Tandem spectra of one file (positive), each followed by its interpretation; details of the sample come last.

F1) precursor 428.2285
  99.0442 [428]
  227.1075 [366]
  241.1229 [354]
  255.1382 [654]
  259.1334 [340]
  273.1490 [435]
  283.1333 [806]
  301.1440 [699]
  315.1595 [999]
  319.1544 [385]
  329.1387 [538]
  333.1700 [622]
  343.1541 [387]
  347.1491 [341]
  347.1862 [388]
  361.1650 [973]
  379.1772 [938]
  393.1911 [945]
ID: C21H34NO8+; most likely C21H30O8 as [M+NH4]+. No structure assigned. Confidence 0.99. tR 509 s.
Peaks: 99.0442: C5H7O2+; 227.1075: C15H15O2+; 283.1333: C18H19O3+; 301.1440: C18H21O4+; 315.1595: C19H23O4+; 319.1544: C18H23O5+; 329.1387: C19H21O5+ loss of C2H13NO3; 333.1700: C19H25O5+ loss of C2H9NO3; 343.1541: C20H23O5+ loss of CH11NO3; 347.1491: C19H23O6+ loss of C2H11NO2; 347.1862: C20H27O5+ loss of CH7NO3; 361.1650: C20H25O6+ loss of CH9NO2; 393.1911: C21H29O7+ loss of H2O + NH3

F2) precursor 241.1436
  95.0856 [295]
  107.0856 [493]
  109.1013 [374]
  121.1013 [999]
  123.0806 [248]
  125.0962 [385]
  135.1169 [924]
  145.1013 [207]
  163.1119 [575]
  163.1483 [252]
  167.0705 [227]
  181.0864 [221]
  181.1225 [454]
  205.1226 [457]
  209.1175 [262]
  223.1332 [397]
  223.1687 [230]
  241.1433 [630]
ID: C13H21O4+; most likely C13H20O4 as [M+H]+. No structure assigned. Confidence 0.95. tR 510 s.
Peaks: 95.0856: C7H11+; 107.0856: C8H11+; 109.1013: C8H13+; 121.1013: C9H13+; 123.0806: C8H11O+; 125.0962: C8H13O+; 135.1169: C10H15+; 145.1013: C11H13+ loss of C2H8O4; 163.1119: C11H15O+ loss of C2H6O3; 163.1483: C12H19+ loss of CH2O4; 167.0705: C9H11O3+ loss of C4H10O; 181.0864: C10H13O3+ loss of C3H8O; 181.1225: C11H17O2+ loss of C2H4O2; 205.1226: C13H17O2+ loss of 2 H2O; 209.1175: C12H17O3+ loss of CH4O; 223.1332: C13H19O3+ loss of H2O; 241.1433: C13H21O4+ precursor

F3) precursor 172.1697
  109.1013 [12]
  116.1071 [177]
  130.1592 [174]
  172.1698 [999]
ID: C10H22NO+; most likely C10H21NO as [M+H]+. No structure assigned. Class: Carboxylic acids and derivatives. Confidence 0.98. tR 512 s.
Peaks: 109.1013: C8H13+ loss of C2H9NO; 116.1071: C6H14NO+ loss of C4H8; 130.1592: C8H20N+ loss of C2H2O; 172.1698: C10H22NO+ precursor
Possible structures for C10H21NO [M+H]+ (probability): 17% N,N-Dibutylacetamide, CCCCN(CCCC)C(C)=O; 83% none of these

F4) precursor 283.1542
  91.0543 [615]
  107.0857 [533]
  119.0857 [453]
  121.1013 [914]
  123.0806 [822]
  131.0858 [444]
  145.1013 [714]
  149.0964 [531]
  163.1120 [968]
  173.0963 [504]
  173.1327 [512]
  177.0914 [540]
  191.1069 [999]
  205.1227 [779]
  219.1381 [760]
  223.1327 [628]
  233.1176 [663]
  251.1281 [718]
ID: C15H23O5+; most likely C15H22O5 as [M+H]+. No structure assigned. Confidence 0.78. tR 512 s.
Peaks: 91.0543: C7H7+; 107.0857: C8H11+; 119.0857: C9H11+; 121.1013: C9H13+; 123.0806: C8H11O+; 131.0858: C10H11+; 145.1013: C11H13+; 149.0964: C10H13O+; 163.1120: C11H15O+; 173.0963: C12H13O+; 173.1327: C13H17+; 177.0914: C11H13O2+; 191.1069: C12H15O2+ loss of C3H8O3; 205.1227: C13H17O2+ loss of C2H6O3; 219.1381: C14H19O2+ loss of CH2O2 + H2O; 223.1327: C13H19O3+ loss of C2H4O2; 233.1176: C14H17O3+ loss of CH6O2; 251.1281: C14H19O4+ loss of CH4O

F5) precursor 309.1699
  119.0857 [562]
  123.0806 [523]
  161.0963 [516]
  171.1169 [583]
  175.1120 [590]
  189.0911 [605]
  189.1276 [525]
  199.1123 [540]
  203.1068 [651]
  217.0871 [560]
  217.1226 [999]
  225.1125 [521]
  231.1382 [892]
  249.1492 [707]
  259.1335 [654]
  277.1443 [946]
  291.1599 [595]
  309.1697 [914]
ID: Composition C17H25O5+; not identified further. Confidence 1.00. tR 515 s.
Peaks: 119.0857: C9H11+; 123.0806: C8H11O+; 161.0963: C11H13O+; 171.1169: C13H15+; 175.1120: C12H15O+; 189.0911: C12H13O2+; 189.1276: C13H17O+; 199.1123: C14H15O+; 203.1068: C13H15O2+; 217.1226: C14H17O2+ loss of C3H8O3; 225.1125: C12H17O4+ loss of C5H8O; 231.1382: C15H19O2+ loss of C2H6O3; 249.1492: C15H21O3+ loss of C2H4O2; 259.1335: C16H19O3+ loss of CH6O2; 277.1443: C16H21O4+ loss of CH4O; 291.1599: C17H23O4+ loss of H2O; 309.1697: C17H25O5+ precursor

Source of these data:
Mass spectrometer: Q Exactive
Study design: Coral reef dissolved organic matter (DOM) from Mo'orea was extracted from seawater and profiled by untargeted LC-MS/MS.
Sample metadata: method: Q Exactive LC-MS/MS, PPL extract; run type: standard
Data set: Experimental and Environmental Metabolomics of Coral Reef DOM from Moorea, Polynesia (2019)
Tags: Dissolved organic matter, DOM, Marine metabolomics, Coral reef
